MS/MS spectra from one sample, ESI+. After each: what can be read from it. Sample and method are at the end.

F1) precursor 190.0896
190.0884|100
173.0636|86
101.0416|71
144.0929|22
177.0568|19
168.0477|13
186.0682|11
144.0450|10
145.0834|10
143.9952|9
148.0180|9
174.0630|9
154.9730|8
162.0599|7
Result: Ion formula C8H16NO2S+; adduct and structure open. Confidence 0.98. Retention 82 s.
Annotated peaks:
- m/z 190.0884 C8H16NO2S+ (precursor)
- m/z 173.0636 C8H13O2S+
- m/z 101.0416 C5H9S+

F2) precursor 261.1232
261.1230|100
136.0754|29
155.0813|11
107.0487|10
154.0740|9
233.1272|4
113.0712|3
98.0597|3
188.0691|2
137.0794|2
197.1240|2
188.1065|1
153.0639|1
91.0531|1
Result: C14H16N2O3, [M+H]+: cyclo(tyrosyl-prolyl) or an isomer (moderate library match). O=C1C(Cc2ccc(O)cc2)N=C(O)C2CCCN12. Retention 86 s.
Annotated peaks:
- m/z 261.1230 C14H17N2O3+ (precursor)
- m/z 233.1272 C13H17N2O2+
- m/z 188.1065 C12H14NO+
- m/z 155.0813 C7H11N2O2+
- m/z 154.0740 C7H10N2O2+•
- m/z 136.0754 C8H10NO+
- m/z 113.0712 C5H9N2O+
- m/z 107.0487 C7H7O+
- m/z 98.0597 C5H8NO+
- m/z 91.0531 C7H7+

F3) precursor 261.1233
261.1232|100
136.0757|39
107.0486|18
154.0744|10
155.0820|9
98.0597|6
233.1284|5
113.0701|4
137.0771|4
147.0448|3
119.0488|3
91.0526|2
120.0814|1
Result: [M+H]+ of C14H16N2O3. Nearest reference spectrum cyclo(tyrosyl-prolyl), O=C1C(Cc2ccc(O)cc2)N=C(O)C2CCCN12; the fit is partial, so an isomer is as likely. Retention 87 s.
Annotated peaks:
- m/z 261.1232 C14H17N2O3+ (precursor)
- m/z 233.1284 C13H17N2O2+
- m/z 155.0820 C7H11N2O2+
- m/z 154.0744 C7H10N2O2+•
- m/z 147.0448 C9H7O2+
- m/z 136.0757 C8H10NO+
- m/z 119.0488 C8H7O+
- m/z 113.0701 C5H9N2O+
- m/z 107.0486 C7H7O+
- m/z 98.0597 C5H8NO+

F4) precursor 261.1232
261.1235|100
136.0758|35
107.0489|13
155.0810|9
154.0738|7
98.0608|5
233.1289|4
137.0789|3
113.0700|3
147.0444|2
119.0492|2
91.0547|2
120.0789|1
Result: Tentative: cyclo(tyrosyl-prolyl) (C14H16N2O3, [M+H]+), O=C1C(Cc2ccc(O)cc2)N=C(O)C2CCCN12, or a close isomer. Retention 88 s.
Annotated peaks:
- m/z 261.1235 C14H17N2O3+ (precursor)
- m/z 233.1289 C13H17N2O2+
- m/z 155.0810 C7H11N2O2+
- m/z 154.0738 C7H10N2O2+•
- m/z 147.0444 C9H7O2+
- m/z 136.0758 C8H10NO+
- m/z 119.0492 C8H7O+
- m/z 113.0700 C5H9N2O+
- m/z 107.0489 C7H7O+
- m/z 98.0608 C5H8NO+
- m/z 91.0547 C7H7+

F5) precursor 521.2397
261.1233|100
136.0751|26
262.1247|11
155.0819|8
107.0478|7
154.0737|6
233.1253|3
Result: Ion formula C28H33N4O6+; adduct and structure open. Class: Carboxylic acids and derivatives. Confidence 1.00. Retention 88 s.
Annotated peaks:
- m/z 261.1233 C14H17N2O3+
- m/z 155.0819 C7H11N2O2+
- m/z 136.0751 C8H10NO+

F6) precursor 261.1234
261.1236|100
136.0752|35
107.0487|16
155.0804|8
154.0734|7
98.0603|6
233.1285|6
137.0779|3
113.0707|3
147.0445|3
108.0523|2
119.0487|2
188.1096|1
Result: C14H16N2O3, [M+H]+: cyclo(tyrosyl-prolyl) or an isomer (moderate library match). O=C1C(Cc2ccc(O)cc2)N=C(O)C2CCCN12. Retention 89 s.
Annotated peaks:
- m/z 261.1236 C14H17N2O3+ (precursor)
- m/z 233.1285 C13H17N2O2+
- m/z 155.0804 C7H11N2O2+
- m/z 154.0734 C7H10N2O2+•
- m/z 147.0445 C9H7O2+
- m/z 136.0752 C8H10NO+
- m/z 119.0487 C8H7O+
- m/z 113.0707 C5H9N2O+
- m/z 107.0487 C7H7O+
- m/z 98.0603 C5H8NO+

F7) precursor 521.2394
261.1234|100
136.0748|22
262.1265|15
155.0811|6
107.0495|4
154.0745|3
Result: Ion formula C28H33N4O6+; adduct and structure open. Confidence 1.00. Retention 89 s.
Annotated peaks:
- m/z 261.1234 C14H17N2O3+
- m/z 155.0811 C7H11N2O2+
- m/z 136.0748 C8H10NO+
- m/z 107.0495 C7H7O+

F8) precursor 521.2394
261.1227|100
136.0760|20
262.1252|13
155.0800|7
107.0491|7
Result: Ion formula C28H33N4O6+; adduct and structure open. Confidence 1.00. Retention 90 s.
Annotated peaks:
- m/z 261.1227 C14H17N2O3+
- m/z 155.0800 C7H11N2O2+
- m/z 136.0760 C8H10NO+
- m/z 107.0491 C7H7O+

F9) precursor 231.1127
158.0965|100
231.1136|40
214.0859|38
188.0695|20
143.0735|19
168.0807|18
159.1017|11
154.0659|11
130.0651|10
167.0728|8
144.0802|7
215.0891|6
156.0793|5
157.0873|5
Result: C13H14N2O2, [M+H]+: Tetrahydroharman-3-carboxylic acid or an isomer (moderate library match). CC1NC(C(=O)O)Cc2c1[nH]c1ccccc21. Retention 100 s.
Annotated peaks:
- m/z 231.1136 C13H15N2O2+ (precursor)
- m/z 214.0859 C13H12NO2+
- m/z 188.0695 C11H10NO2+
- m/z 168.0807 C12H10N+
- m/z 158.0965 C11H12N+
- m/z 156.0793 C11H10N+
- m/z 144.0802 C10H10N+
- m/z 143.0735 C10H9N+•
- m/z 130.0651 C9H8N+

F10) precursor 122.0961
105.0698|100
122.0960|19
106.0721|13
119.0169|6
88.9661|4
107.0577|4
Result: Ion formula C8H12N+; adduct and structure open. Confidence 1.00. Retention 103 s.
Annotated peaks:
- m/z 122.0960 C8H12N+ (precursor)
- m/z 105.0698 C8H9+

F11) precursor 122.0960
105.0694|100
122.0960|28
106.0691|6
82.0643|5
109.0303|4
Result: Ion formula C8H12N+; adduct and structure open. Confidence 1.00. Retention 104 s.
Annotated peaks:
- m/z 122.0960 C8H12N+ (precursor)
- m/z 105.0694 C8H9+
- m/z 82.0643 C5H8N+

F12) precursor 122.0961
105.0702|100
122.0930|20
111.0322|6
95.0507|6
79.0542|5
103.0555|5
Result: Ion formula C8H12N+; adduct and structure open. Confidence 0.92. Retention 105 s.
Annotated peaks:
- m/z 105.0702 C8H9+
- m/z 79.0542 C6H7+

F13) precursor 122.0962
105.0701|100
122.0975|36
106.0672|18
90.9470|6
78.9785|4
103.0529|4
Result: Ion formula C8H12N+; adduct and structure open. Confidence 1.00. Retention 106 s.
Annotated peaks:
- m/z 105.0701 C8H9+

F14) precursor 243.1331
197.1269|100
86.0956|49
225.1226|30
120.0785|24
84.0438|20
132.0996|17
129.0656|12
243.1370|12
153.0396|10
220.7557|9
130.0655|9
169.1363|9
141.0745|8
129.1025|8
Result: Likely formula C11H18N2O4 ([M+H]+, ion C11H19N2O4+). Confidence 0.96. Retention 112 s.
Ranked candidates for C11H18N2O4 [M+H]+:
- Pyroglutamylleucine, CC(C)CC(NC(=O)C1CCC(=O)N1)C(=O)O (0.38)
- PyroglutamylIsoleucine, CCC(C)C(NC(=O)C1CCC(=O)N1)C(=O)O (0.14)
- 2-[(5-oxopyrrolidine-2-carbonyl)amino]hexanoic acid, CCCCC(NC(=O)C1CCC(=O)N1)C(=O)O (0.04)
- other (0.44)
Annotated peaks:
- m/z 225.1226 C11H17N2O3+
- m/z 197.1269 C10H17N2O2+
- m/z 130.0655 C9H8N+
- m/z 129.1025 C6H13N2O+
- m/z 129.0656 C5H9N2O2+
- m/z 86.0956 C5H12N+
- m/z 84.0438 C4H6NO+

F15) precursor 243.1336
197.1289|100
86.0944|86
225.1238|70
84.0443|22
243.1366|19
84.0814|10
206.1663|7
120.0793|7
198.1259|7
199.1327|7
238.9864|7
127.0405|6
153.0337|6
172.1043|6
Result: Likely formula C11H18N2O4 ([M+H]+, ion C11H19N2O4+). Confidence 0.93. Retention 119 s.
Ranked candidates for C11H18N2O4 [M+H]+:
- CC(C)CC1NC(=O)C(CCC(=O)O)NC1=O (0.38)
- Pyroglutamylleucine, CC(C)CC(NC(=O)C1CCC(=O)N1)C(=O)O (0.06)
- 3-(5-butan-2-yl-3,6-dioxopiperazin-2-yl)propanoic acid, CCC(C)C1NC(=O)C(CCC(=O)O)NC1=O (0.06)
- other (0.50)
Annotated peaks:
- m/z 225.1238 C11H17N2O3+
- m/z 197.1289 C10H17N2O2+
- m/z 120.0793 C8H10N+
- m/z 84.0814 C5H10N+
- m/z 84.0443 C4H6NO+

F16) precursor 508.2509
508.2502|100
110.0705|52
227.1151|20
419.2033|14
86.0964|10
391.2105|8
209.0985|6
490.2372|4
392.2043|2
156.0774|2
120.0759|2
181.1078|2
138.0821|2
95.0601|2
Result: Likely formula C22H33N7O7 ([M+H]+, ion C22H34N7O7+). Confidence 0.92. Retention 122 s.
Ranked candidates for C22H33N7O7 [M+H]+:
- CCC(C)C(NC(=O)CNC(=O)C1CCC(=O)N1)C(=O)NC(Cc1cnc[nH]1)C(=O)NC(C)C(=O)O (in silico) (0.21)
- other (0.79)
Annotated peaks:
- m/z 508.2502 C22H34N7O7+ (precursor)
- m/z 490.2372 C22H32N7O6+
- m/z 419.2033 C19H27N6O5+
- m/z 110.0705 C5H8N3+
- m/z 86.0964 C5H12N+

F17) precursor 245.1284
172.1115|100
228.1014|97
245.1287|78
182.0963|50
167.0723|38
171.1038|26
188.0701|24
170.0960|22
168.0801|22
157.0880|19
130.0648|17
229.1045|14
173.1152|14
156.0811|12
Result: Ion formula C14H17N2O2+; adduct and structure open. Confidence 1.00. Retention 138 s.
Annotated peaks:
- m/z 245.1287 C14H17N2O2+ (precursor)
- m/z 228.1014 C14H14NO2+
- m/z 188.0701 C11H10NO2+
- m/z 182.0963 C13H12N+
- m/z 172.1115 C12H14N+
- m/z 171.1038 C12H13N+•
- m/z 170.0960 C12H12N+
- m/z 168.0801 C12H10N+
- m/z 167.0723 C12H9N+•
- m/z 157.0880 C11H11N+•
- m/z 156.0811 C11H10N+
- m/z 130.0648 C9H8N+

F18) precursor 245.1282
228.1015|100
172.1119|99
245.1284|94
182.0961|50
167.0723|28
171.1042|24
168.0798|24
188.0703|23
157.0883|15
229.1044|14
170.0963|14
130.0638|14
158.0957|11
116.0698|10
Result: Ion formula C14H17N2O2+; adduct and structure open. Confidence 1.00. Retention 139 s.
Annotated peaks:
- m/z 245.1284 C14H17N2O2+ (precursor)
- m/z 228.1015 C14H14NO2+
- m/z 188.0703 C11H10NO2+
- m/z 182.0961 C13H12N+
- m/z 172.1119 C12H14N+
- m/z 171.1042 C12H13N+•
- m/z 170.0963 C12H12N+
- m/z 168.0798 C12H10N+
- m/z 167.0723 C12H9N+•
- m/z 158.0957 C11H12N+
- m/z 157.0883 C11H11N+•
- m/z 130.0638 C9H8N+
- m/z 116.0698 C5H10NO2+

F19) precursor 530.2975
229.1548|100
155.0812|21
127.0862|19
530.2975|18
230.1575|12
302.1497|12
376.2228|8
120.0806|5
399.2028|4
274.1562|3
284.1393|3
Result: Likely formula C27H39N5O6 ([M+H]+, ion C27H40N5O6+). Confidence 0.98. Retention 159 s.
Ranked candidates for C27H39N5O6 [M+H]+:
- CCC(C)C(NC(=O)C1CCCN1C(=O)C(Cc1ccccc1)NC(=O)C1CCCN1C(=O)CN)C(=O)O (0.49)
- CC(C)CC(NC(=O)C1CCCN1C(=O)C(Cc1ccccc1)NC(=O)C1CCCN1C(=O)CN)C(=O)O (0.21)
- other (0.30)
Annotated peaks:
- m/z 530.2975 C27H40N5O6+ (precursor)
- m/z 376.2228 C20H30N3O4+
- m/z 302.1497 C16H20N3O3+
- m/z 229.1548 C11H21N2O3+
- m/z 155.0812 C7H11N2O2+
- m/z 127.0862 C6H11N2O+
- m/z 120.0806 C8H10N+

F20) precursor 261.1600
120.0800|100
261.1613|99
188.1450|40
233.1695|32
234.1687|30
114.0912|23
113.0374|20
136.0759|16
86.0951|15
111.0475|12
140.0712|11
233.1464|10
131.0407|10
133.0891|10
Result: Likely formula C15H20N2O2 ([M+H]+, ion C15H21N2O2+). Confidence 0.91. Retention 172 s.
Annotated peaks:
- m/z 261.1613 C15H21N2O2+ (precursor)
- m/z 140.0712 C7H10NO2+
- m/z 136.0759 C8H10NO+
- m/z 133.0891 C9H11N+•
- m/z 120.0800 C8H10N+
- m/z 114.0912 C6H12NO+
- m/z 113.0374 C9H5+
- m/z 86.0951 C5H12N+

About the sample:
Study organism: Homo sapiens
Instrument: maXis
Sample metadata: strain: Prevotella veroralis F0319; setting: anaerobic; extract: SPE, 100% methanol elution; material: culture supernatant; medium: reinforced clostridial medium; method: C18 reverse phase, positive ESI, maXis Impact HD
Title: HMP cultures full set
